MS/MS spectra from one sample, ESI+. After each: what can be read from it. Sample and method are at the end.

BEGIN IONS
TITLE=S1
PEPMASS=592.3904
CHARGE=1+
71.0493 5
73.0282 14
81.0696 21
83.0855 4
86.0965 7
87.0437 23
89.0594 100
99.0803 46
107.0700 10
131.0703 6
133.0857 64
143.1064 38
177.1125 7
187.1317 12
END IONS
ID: Ion C26H58NO13+, likely [M+NH4]+ of C26H54O13; structure open. Class: Organooxygen compounds. Retention 8.6 min.
Peaks:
  71.0493 C4H7O+
  73.0282 C3H5O2+
  81.0696 C6H9+
  83.0855 C6H11+
  87.0437 C4H7O2+
  89.0594 C4H9O2+
  99.0803 C6H11O+
  107.0700 C4H11O3+
  131.0703 C6H11O3+
  133.0857 C6H13O3+
  143.1064 C8H15O2+
  177.1125 C8H17O4+
  187.1317 C10H19O3+

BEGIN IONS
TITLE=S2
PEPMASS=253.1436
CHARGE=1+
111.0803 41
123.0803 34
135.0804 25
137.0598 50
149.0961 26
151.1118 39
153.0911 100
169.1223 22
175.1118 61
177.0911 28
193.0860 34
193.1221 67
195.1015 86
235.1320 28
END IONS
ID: Ion formula C14H21O4+; adduct and structure open. Retention 8.8 min.
Peaks:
  111.0803 C7H11O+
  123.0803 C8H11O+
  135.0804 C9H11O+
  137.0598 C8H9O2+
  149.0961 C10H13O+
  151.1118 C10H15O+
  153.0911 C9H13O2+
  169.1223 C10H17O2+ (C4H4O2 lost)
  175.1118 C12H15O+ (C2H6O3 lost)
  177.0911 C11H13O2+ (C3H8O2 lost)
  193.0860 C11H13O3+ (C3H8O lost)
  193.1221 C12H17O2+ (C2H4O2 lost)
  195.1015 C11H15O3+ (C3H6O lost)
  235.1320 C14H19O3+ (H2O lost)

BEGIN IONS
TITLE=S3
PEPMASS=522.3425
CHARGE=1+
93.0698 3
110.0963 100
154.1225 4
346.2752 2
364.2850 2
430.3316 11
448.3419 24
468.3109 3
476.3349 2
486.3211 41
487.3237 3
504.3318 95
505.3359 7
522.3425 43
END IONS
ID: Ion formula C29H48NO7+; adduct and structure open. Retention 9.6 min.
Peaks:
  110.0963 C7H12N+
  430.3316 C27H44NO3+ (C2H4O4 lost)
  448.3419 C27H46NO4+ (C2H2O3 lost)
  486.3211 C29H44NO5+ (2 H2O lost)
  504.3318 C29H46NO6+ (H2O lost)
  522.3425 C29H48NO7+ (precursor)

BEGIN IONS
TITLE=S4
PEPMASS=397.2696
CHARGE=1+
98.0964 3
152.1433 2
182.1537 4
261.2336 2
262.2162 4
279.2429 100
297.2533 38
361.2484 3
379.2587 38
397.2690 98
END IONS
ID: Best ion formula, uncertain: C21H37N2O5+. Retention 8.3 min.
Peaks:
  262.2162 C17H28NO+
  279.2429 C17H31N2O+
  297.2533 C17H33N2O2+
  379.2587 C21H35N2O4+ (H2O lost)
  397.2690 C21H37N2O5+ (precursor)

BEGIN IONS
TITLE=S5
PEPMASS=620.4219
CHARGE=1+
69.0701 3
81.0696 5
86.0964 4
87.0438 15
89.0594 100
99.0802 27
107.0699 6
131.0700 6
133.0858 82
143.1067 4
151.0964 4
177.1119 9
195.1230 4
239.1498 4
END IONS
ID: Ion C28H62NO13+, likely [M+NH4]+ of C28H58O13; structure open. Class: Organooxygen compounds. Retention 8.6 min.
Possible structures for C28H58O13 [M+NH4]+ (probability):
  CCCCOCCOCCOCCOCCOCCOCCOCCOCCOCCOCCOCCOCCO (10%)
  OCCOCCOCCOCCOCCOCCCCOCCCCOCCOCCOCCOCCOCCO (4%)
  not listed (86%)
Peaks:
  81.0696 C6H9+
  87.0438 C4H7O2+
  89.0594 C4H9O2+
  99.0802 C6H11O+
  107.0699 C4H11O3+
  131.0700 C6H11O3+
  133.0858 C6H13O3+
  143.1067 C8H15O2+
  177.1119 C8H17O4+

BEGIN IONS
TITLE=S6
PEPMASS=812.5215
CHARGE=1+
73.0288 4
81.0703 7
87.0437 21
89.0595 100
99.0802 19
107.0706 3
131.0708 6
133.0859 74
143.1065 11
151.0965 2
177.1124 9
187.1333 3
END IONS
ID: Ion C36H78NO18+, likely [M+NH4]+ of C36H74O18; structure open. Class: Organooxygen compounds. Retention 9.9 min.
Possible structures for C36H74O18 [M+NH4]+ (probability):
  CCC(COCCOCCOCCOCCOCCO)(COCCOCCOCCOCCOCCO)COCCOCCOCCOCCOCCO (30%)
  CCC(COCCOCCOCCOCCO)(COCCOCCOCCOCCO)COCCOCCOCCOCCOCCOCCOCCO (in silico) (5%)
  CCC(CO)(COCCOCCOCCOCCOCCOCCOCCO)COCCOCCOCCOCCOCCOCCOCCOCCO (in silico) (4%)
  not listed (61%)
Peaks:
  81.0703 C6H9+
  87.0437 C4H7O2+
  89.0595 C4H9O2+
  99.0802 C6H11O+
  131.0708 C6H11O3+
  133.0859 C6H13O3+
  143.1065 C8H15O2+
  177.1124 C8H17O4+

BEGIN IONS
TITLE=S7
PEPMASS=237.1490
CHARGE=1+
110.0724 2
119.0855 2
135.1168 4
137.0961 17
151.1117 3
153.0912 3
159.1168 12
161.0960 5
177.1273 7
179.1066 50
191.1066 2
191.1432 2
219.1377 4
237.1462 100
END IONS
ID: Not annotated. Retention 10.3 min.

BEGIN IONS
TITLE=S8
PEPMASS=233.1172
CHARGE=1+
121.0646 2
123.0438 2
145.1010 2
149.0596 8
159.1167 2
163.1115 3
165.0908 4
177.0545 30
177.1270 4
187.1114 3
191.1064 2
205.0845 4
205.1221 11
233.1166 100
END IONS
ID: Ion formula C14H17O3+; adduct and structure open. Retention 8.6 min.
Peaks:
  121.0646 C8H9O+
  123.0438 C7H7O2+
  145.1010 C11H13+ (C3H4O3 lost)
  149.0596 C9H9O2+ (C5H8O lost)
  159.1167 C12H15+ (C2H2O3 lost)
  163.1115 C11H15O+ (C3H2O2 lost)
  165.0908 C10H13O2+ (C4H4O lost)
  177.0545 C10H9O3+ (C4H8 lost)
  177.1270 C12H17O+ (C2O2 lost)
  187.1114 C13H15O+ (CH2O2 lost)
  191.1064 C12H15O2+ (C2H2O lost)
  205.0845 C12H13O3+ (C2H4 lost)
  205.1221 C13H17O2+ (CO lost)
  233.1166 C14H17O3+ (precursor)

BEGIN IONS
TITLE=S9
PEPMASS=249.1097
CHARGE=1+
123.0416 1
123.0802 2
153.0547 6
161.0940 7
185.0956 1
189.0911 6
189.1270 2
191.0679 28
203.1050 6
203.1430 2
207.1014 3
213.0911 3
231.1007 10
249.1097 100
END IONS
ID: Ion C12H18NaO4+, likely [M+Na]+ of C12H18O4; structure open. Retention 8.6 min.
Peaks:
  123.0416 C5H8NaO2+
  123.0802 C8H11O+
  153.0547 C8H9O3+ (C4H9NaO lost)
  161.0940 C9H14NaO+ (C3H4O3 lost)
  189.0911 C12H13O2+ (H5NaO2 lost)
  191.0679 C9H12NaO3+ (C3H6O lost)
  207.1014 C12H15O3+ (H3NaO lost)
  249.1097 C12H18NaO4+ (precursor)

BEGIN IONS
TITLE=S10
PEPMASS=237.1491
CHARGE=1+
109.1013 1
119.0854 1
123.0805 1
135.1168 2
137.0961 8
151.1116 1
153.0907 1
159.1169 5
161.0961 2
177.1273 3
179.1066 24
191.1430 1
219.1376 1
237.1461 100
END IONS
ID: Unknown. Retention 10.3 min.

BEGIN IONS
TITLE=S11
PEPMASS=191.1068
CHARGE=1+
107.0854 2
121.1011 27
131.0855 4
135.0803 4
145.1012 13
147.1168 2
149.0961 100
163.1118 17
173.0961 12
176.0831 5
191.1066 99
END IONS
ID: Ion formula C12H15O2+; adduct and structure open. Retention 9.8 min.
Peaks:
  121.1011 C9H13+ (C3H2O2 lost)
  145.1012 C11H13+ (CH2O2 lost)
  149.0961 C10H13O+ (C2H2O lost)
  163.1118 C11H15O+ (CO lost)
  173.0961 C12H13O+ (H2O lost)
  191.1066 C12H15O2+ (precursor)

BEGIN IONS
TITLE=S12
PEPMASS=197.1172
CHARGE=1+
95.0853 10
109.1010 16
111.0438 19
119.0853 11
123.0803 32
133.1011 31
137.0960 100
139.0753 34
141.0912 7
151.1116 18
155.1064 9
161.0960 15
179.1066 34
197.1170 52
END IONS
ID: Ion formula C11H17O3+; adduct and structure open. Retention 8.3 min.
Peaks:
  95.0853 C7H11+
  109.1010 C8H13+ (C3H4O3 lost)
  111.0438 C6H7O2+ (C5H10O lost)
  119.0853 C9H11+ (C2H6O3 lost)
  123.0803 C8H11O+ (C3H6O2 lost)
  133.1011 C10H13+ (CH2O2 + H2O lost)
  137.0960 C9H13O+ (C2H4O2 lost)
  139.0753 C8H11O2+ (C3H6O lost)
  141.0912 C8H13O2+ (C3H4O lost)
  151.1116 C10H15O+ (CH2O2 lost)
  155.1064 C9H15O2+ (C2H2O lost)
  161.0960 C11H13O+ (2 H2O lost)
  179.1066 C11H15O2+ (H2O lost)
  197.1170 C11H17O3+ (precursor)

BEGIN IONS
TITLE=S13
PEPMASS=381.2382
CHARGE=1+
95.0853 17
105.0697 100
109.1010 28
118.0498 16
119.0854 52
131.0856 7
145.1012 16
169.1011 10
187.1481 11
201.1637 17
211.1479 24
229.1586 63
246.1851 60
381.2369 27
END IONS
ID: Formula C20H32N2O5 ([M+H]+), rings plus double bonds: 6. No structure assigned. Retention 8.3 min.
Peaks:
  95.0853 C7H11+
  105.0697 C8H9+
  109.1010 C8H13+
  118.0498 C4H8NO3+
  119.0854 C9H11+
  131.0856 C10H11+
  145.1012 C11H13+
  169.1011 C13H13+
  187.1481 C14H19+
  201.1637 C15H21+
  229.1586 C16H21O+
  246.1851 C16H24NO+
  381.2369 C20H33N2O5+ (precursor)

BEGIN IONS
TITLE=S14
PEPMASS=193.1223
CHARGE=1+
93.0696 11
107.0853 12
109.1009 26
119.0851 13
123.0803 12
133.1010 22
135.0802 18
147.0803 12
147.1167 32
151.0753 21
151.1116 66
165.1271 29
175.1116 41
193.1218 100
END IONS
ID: Ion formula C12H17O2+; adduct and structure open. Retention 8.8 min.
Peaks:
  93.0696 C7H9+
  107.0853 C8H11+ (C4H6O2 lost)
  109.1009 C8H13+ (C4H4O2 lost)
  119.0851 C9H11+ (C3H6O2 lost)
  123.0803 C8H11O+ (C4H6O lost)
  133.1010 C10H13+ (C2H4O2 lost)
  135.0802 C9H11O+ (C3H6O lost)
  147.0803 C10H11O+ (C2H6O lost)
  147.1167 C11H15+ (CH2O2 lost)
  151.0753 C9H11O2+ (C3H6 lost)
  151.1116 C10H15O+ (C2H2O lost)
  165.1271 C11H17O+ (CO lost)
  175.1116 C12H15O+ (H2O lost)
  193.1218 C12H17O2+ (precursor)

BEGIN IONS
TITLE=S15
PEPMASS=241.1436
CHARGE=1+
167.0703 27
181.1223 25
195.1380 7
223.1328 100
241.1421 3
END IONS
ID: Ion C13H21O4+, likely [M+H]+ of C13H20O4; structure open. Retention 9.6 min.
Peaks:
  167.0703 C9H11O3+ (C4H10O lost)
  181.1223 C11H17O2+ (C2H4O2 lost)
  195.1380 C12H19O2+ (CH2O2 lost)
  223.1328 C13H19O3+ (H2O lost)
  241.1421 C13H21O4+ (precursor)

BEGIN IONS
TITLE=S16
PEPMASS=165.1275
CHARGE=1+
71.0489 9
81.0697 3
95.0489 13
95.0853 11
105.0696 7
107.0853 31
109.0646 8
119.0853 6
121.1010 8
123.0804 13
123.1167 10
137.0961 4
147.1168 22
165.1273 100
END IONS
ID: Ion formula C11H17O+; adduct and structure open. Retention 10.2 min.
Peaks:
  71.0489 C4H7O+ (C7H10 lost)
  81.0697 C6H9+ (C5H8O lost)
  95.0489 C6H7O+ (C5H10 lost)
  95.0853 C7H11+ (C4H6O lost)
  105.0696 C8H9+ (C3H8O lost)
  107.0853 C8H11+ (C3H6O lost)
  109.0646 C7H9O+ (C4H8 lost)
  119.0853 C9H11+ (C2H6O lost)
  121.1010 C9H13+ (C2H4O lost)
  123.0804 C8H11O+ (C3H6 lost)
  123.1167 C9H15+ (C2H2O lost)
  137.0961 C9H13O+ (C2H4 lost)
  147.1168 C11H15+ (H2O lost)
  165.1273 C11H17O+ (precursor)

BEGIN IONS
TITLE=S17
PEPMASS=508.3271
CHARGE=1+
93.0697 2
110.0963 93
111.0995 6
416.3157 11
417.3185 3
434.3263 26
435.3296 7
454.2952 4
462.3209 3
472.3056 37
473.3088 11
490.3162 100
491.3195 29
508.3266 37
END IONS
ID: Ion formula C28H46NO7+; adduct and structure open. Retention 8.9 min.
Peaks:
  110.0963 C7H12N+
  416.3157 C26H42NO3+ (C2H4O4 lost)
  434.3263 C26H44NO4+ (C2H2O3 lost)
  472.3056 C28H42NO5+ (2 H2O lost)
  490.3162 C28H44NO6+ (H2O lost)
  508.3266 C28H46NO7+ (precursor)

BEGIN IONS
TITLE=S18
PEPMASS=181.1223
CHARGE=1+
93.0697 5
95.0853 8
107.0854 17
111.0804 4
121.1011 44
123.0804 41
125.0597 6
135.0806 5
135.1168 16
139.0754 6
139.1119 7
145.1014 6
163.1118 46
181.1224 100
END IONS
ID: Ion formula C11H17O2+; adduct and structure open. Retention 8.2 min.
Peaks:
  93.0697 C7H9+ (C4H8O2 lost)
  95.0853 C7H11+ (C4H6O2 lost)
  107.0854 C8H11+ (C3H6O2 lost)
  111.0804 C7H11O+ (C4H6O lost)
  121.1011 C9H13+ (C2H4O2 lost)
  123.0804 C8H11O+ (C3H6O lost)
  125.0597 C7H9O2+ (C4H8 lost)
  135.0806 C9H11O+ (C2H6O lost)
  135.1168 C10H15+ (CH2O2 lost)
  139.0754 C8H11O2+ (C3H6 lost)
  139.1119 C9H15O+ (C2H2O lost)
  145.1014 C11H13+ (2 H2O lost)
  163.1118 C11H15O+ (H2O lost)
  181.1224 C11H17O2+ (precursor)

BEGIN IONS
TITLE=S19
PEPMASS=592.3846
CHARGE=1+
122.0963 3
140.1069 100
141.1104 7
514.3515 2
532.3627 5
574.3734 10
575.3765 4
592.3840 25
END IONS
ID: Ion formula C33H54NO8+; adduct and structure open. Retention 9.9 min.
Peaks:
  140.1069 C8H14NO+
  532.3627 C31H50NO6+ (C2H4O2 lost)
  574.3734 C33H52NO7+ (H2O lost)
  592.3840 C33H54NO8+ (precursor)

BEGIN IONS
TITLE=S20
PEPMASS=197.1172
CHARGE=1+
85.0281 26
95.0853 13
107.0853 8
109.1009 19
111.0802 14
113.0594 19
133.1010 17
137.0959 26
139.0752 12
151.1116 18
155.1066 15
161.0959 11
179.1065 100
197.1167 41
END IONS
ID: Level 3: related to the [M+H-H2O]+ ion of 5-(6-Methyl-6-hydroxyheptyl)furan-2(5H)-one, CC(C)(O)CCCCCC1C=CC(=O)O1, with +O -CH2 (+1.9793 Da). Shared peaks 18, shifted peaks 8. Ion formula C11H17O3+. The scaffold is a hypothesis. Retention 8.8 min.
Peaks:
  85.0281 C4H5O2+
  95.0853 C7H11+
  107.0853 C8H11+ (C3H6O3 lost)
  109.1009 C8H13+ (C3H4O3 lost)
  111.0802 C7H11O+ (C4H6O2 lost)
  113.0594 C6H9O2+ (C5H8O lost)
  133.1010 C10H13+ (CH2O2 + H2O lost)
  137.0959 C9H13O+ (C2H4O2 lost)
  139.0752 C8H11O2+ (C3H6O lost)
  151.1116 C10H15O+ (CH2O2 lost)
  161.0959 C11H13O+ (2 H2O lost)
  179.1065 C11H15O2+ (H2O lost)
  197.1167 C11H17O3+ (precursor)

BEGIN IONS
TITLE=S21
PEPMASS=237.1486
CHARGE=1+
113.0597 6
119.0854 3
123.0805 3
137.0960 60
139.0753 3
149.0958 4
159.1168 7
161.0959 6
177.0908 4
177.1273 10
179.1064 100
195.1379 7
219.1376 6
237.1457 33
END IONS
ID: Ion formula C14H21O3+; adduct and structure open. Retention 9.6 min.
Peaks:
  113.0597 C6H9O2+
  137.0960 C9H13O+
  149.0958 C10H13O+ (C4H8O2 lost)
  159.1168 C12H15+ (C2H6O3 lost)
  161.0959 C11H13O+ (C3H8O2 lost)
  177.1273 C12H17O+ (C2H4O2 lost)
  179.1064 C11H15O2+ (C3H6O lost)
  195.1379 C12H19O2+ (C2H2O lost)
  219.1376 C14H19O2+ (H2O lost)
  237.1457 C14H21O3+ (precursor)

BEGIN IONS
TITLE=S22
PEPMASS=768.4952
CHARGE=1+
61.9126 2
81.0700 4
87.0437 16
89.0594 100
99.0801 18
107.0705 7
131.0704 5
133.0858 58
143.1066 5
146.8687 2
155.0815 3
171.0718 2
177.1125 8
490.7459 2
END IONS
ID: Ion C34H74NO17+, likely [M+NH4]+ of C34H70O17; structure open. Class: Organooxygen compounds. Retention 9.6 min.
Possible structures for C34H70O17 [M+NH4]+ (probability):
  CCC(CO)(COCCOCCOCCOCCOCCOCCOCCO)COCCOCCOCCOCCOCCOCCOCCO (in silico) (7%)
  CCC(COCCOCCOCCOCCO)(COCCOCCOCCOCCOCCO)COCCOCCOCCOCCOCCO (in silico) (4%)
  not listed (89%)
Peaks:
  81.0700 C6H9+
  87.0437 C4H7O2+
  89.0594 C4H9O2+
  99.0801 C6H11O+
  107.0705 C4H11O3+
  131.0704 C6H11O3+
  133.0858 C6H13O3+
  143.1066 C8H15O2+
  177.1125 C8H17O4+

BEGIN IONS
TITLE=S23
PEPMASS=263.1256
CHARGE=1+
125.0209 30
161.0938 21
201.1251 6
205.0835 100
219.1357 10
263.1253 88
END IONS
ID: Ion C13H20NaO4+, likely [M+Na]+ of C13H20O4; structure open. Retention 10.1 min.
Peaks:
  125.0209 C4H6NaO3+
  161.0938 C9H14NaO+
  201.1251 C12H18NaO+ (CH2O3 lost)
  205.0835 C10H14NaO3+ (C3H6O lost)
  219.1357 C12H20NaO2+ (CO2 lost)
  263.1253 C13H20NaO4+ (precursor)

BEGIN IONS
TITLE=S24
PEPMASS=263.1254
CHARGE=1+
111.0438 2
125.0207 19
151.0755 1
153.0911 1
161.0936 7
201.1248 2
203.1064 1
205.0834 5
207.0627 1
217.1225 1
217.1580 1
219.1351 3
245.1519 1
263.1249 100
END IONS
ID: Ion C13H20NaO4+, likely [M+Na]+ of C13H20O4; structure open. Retention 9.4 min.
Peaks:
  111.0438 C6H7O2+
  125.0207 C4H6NaO3+
  151.0755 C9H11O2+
  153.0911 C9H13O2+
  161.0936 C9H14NaO+
  201.1248 C12H18NaO+ (CH2O3 lost)
  203.1064 C13H15O2+ (H5NaO2 lost)
  205.0834 C10H14NaO3+ (C3H6O lost)
  207.0627 C9H12NaO4+ (C4H8 lost)
  219.1351 C12H20NaO2+ (CO2 lost)
  263.1249 C13H20NaO4+ (precursor)

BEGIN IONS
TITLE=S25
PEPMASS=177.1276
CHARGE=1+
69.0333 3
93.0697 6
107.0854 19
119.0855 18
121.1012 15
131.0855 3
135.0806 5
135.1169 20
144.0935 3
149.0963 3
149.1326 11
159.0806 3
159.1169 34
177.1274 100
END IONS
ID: Ion formula C12H17O+; adduct and structure open. Retention 10.1 min.
Peaks:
  69.0333 C4H5O+
  93.0697 C7H9+ (C5H8O lost)
  107.0854 C8H11+ (C4H6O lost)
  119.0855 C9H11+ (C3H6O lost)
  121.1012 C9H13+ (C3H4O lost)
  131.0855 C10H11+ (C2H6O lost)
  135.0806 C9H11O+ (C3H6 lost)
  135.1169 C10H15+ (C2H2O lost)
  149.0963 C10H13O+ (C2H4 lost)
  149.1326 C11H17+ (CO lost)
  159.1169 C12H15+ (H2O lost)
  177.1274 C12H17O+ (precursor)

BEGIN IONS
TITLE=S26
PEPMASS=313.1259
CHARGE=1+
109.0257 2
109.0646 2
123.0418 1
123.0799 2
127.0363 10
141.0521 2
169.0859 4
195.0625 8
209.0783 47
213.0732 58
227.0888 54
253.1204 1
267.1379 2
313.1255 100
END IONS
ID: Ion C13H22NaO7+, likely [M+Na]+ of C13H22O7; structure open. Retention 8.7 min.
Possible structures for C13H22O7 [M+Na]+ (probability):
  COC(=O)CC(C)OC(=O)CC(C)OC(=O)CC(C)O (13%)
  not listed (87%)
Peaks:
  127.0363 C4H8NaO3+
  141.0521 C5H10NaO3+
  169.0859 C9H13O3+
  195.0625 C8H12NaO4+
  209.0783 C9H14NaO4+
  213.0732 C8H14NaO5+
  227.0888 C9H16NaO5+ (C4H6O2 lost)
  313.1255 C13H22NaO7+ (precursor)

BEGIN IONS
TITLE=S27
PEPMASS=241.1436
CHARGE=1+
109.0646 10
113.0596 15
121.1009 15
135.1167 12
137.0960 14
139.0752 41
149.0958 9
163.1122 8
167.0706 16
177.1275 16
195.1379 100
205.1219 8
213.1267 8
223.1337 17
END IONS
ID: Ion C13H21O4+, likely [M+H]+ of C13H20O4; structure open. Retention 9.2 min.
Peaks:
  109.0646 C7H9O+
  113.0596 C6H9O2+
  121.1009 C9H13+
  135.1167 C10H15+
  137.0960 C9H13O+
  139.0752 C8H11O2+
  149.0958 C10H13O+ (C3H8O3 lost)
  163.1122 C11H15O+ (C2H6O3 lost)
  167.0706 C9H11O3+ (C4H10O lost)
  177.1275 C12H17O+ (CH2O2 + H2O lost)
  195.1379 C12H19O2+ (CH2O2 lost)
  205.1219 C13H17O2+ (2 H2O lost)

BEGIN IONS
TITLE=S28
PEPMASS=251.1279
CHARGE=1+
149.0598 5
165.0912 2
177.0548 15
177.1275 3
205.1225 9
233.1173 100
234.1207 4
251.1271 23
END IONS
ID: Ion C14H19O4+, likely [M+H]+ of C14H18O4; structure open. Class: Organooxygen compounds. Retention 8.6 min.
Possible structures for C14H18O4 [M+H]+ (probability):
  5-(4-methoxy-3-methylphenyl)-3-methyl-5-oxopentanoic acid, COc1ccc(C(=O)CC(C)CC(=O)O)cc1C (5%)
  5-(4-methoxy-2-methylphenyl)-3-methyl-5-oxopentanoic acid, COc1ccc(C(=O)CC(C)CC(=O)O)c(C)c1 (3%)
  5-(3-methoxy-4-methylphenyl)-3-methyl-5-oxopentanoic acid, COc1cc(C(=O)CC(C)CC(=O)O)ccc1C (3%)
  not listed (89%)
Peaks:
  149.0598 C9H9O2+
  177.0548 C10H9O3+ (C4H10O lost)
  205.1225 C13H17O2+ (CH2O2 lost)
  233.1173 C14H17O3+ (H2O lost)
  251.1271 C14H19O4+ (precursor)

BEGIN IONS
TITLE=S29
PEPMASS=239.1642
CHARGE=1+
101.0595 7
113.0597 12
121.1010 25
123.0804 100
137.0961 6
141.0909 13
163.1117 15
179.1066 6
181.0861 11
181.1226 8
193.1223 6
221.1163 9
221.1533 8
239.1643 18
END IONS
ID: Ion formula C14H23O3+; adduct and structure open. Retention 9.0 min.
Peaks:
  101.0595 C5H9O2+
  113.0597 C6H9O2+
  121.1010 C9H13+
  123.0804 C8H11O+
  137.0961 C9H13O+
  141.0909 C8H13O2+ (C6H10O lost)
  163.1117 C11H15O+ (C3H8O2 lost)
  179.1066 C11H15O2+ (C3H8O lost)
  181.0861 C10H13O3+ (C4H10 lost)
  181.1226 C11H17O2+ (C3H6O lost)
  193.1223 C12H17O2+ (C2H6O lost)
  221.1533 C14H21O2+ (H2O lost)
  239.1643 C14H23O3+ (precursor)

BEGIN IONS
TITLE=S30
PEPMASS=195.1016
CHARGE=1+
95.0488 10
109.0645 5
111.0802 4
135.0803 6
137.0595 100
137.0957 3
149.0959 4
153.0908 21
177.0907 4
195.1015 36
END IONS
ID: Ion formula C11H15O3+; adduct and structure open. Retention 9.1 min.
Peaks:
  95.0488 C6H7O+
  109.0645 C7H9O+ (C4H6O2 lost)
  135.0803 C9H11O+ (C2H4O2 lost)
  137.0595 C8H9O2+ (C3H6O lost)
  149.0959 C10H13O+ (CH2O2 lost)
  153.0908 C9H13O2+ (C2H2O lost)
  195.1015 C11H15O3+ (precursor)

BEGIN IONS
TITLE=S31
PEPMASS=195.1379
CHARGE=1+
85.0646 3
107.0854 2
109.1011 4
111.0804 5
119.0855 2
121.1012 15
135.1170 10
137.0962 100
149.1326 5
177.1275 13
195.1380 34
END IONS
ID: Ion formula C12H19O2+; adduct and structure open. Retention 10.1 min.
Peaks:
  109.1011 C8H13+ (C4H6O2 lost)
  111.0804 C7H11O+ (C5H8O lost)
  121.1012 C9H13+ (C3H6O2 lost)
  135.1170 C10H15+ (C2H4O2 lost)
  137.0962 C9H13O+ (C3H6O lost)
  149.1326 C11H17+ (CH2O2 lost)
  177.1275 C12H17O+ (H2O lost)
  195.1380 C12H19O2+ (precursor)

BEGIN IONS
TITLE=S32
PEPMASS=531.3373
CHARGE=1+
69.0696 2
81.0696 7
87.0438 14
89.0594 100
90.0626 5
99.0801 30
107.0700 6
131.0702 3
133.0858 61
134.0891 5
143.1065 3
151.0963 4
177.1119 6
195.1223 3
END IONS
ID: Ion formula C24H51O12+; adduct and structure open. Class: Organooxygen compounds. Retention 8.3 min.
Peaks:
  81.0696 C6H9+
  87.0438 C4H7O2+
  89.0594 C4H9O2+
  99.0801 C6H11O+
  107.0700 C4H11O3+
  133.0858 C6H13O3+
  151.0963 C6H15O4+
  177.1119 C8H17O4+

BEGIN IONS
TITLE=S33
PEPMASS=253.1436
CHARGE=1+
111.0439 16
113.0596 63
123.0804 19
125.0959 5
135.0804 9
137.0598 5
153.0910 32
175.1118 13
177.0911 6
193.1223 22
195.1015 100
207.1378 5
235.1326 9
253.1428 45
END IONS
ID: Ion formula C14H21O4+; adduct and structure open. Retention 8.5 min.
Peaks:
  111.0439 C6H7O2+
  113.0596 C6H9O2+
  123.0804 C8H11O+
  125.0959 C8H13O+
  135.0804 C9H11O+
  137.0598 C8H9O2+
  153.0910 C9H13O2+
  175.1118 C12H15O+ (C2H6O3 lost)
  177.0911 C11H13O2+ (C3H8O2 lost)
  193.1223 C12H17O2+ (C2H4O2 lost)
  195.1015 C11H15O3+ (C3H6O lost)
  207.1378 C13H19O2+ (CH2O2 lost)
  235.1326 C14H19O3+ (H2O lost)
  253.1428 C14H21O4+ (precursor)

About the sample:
Instrument: LTQ Orbitrap Elite
Sample: run type: blank
Study: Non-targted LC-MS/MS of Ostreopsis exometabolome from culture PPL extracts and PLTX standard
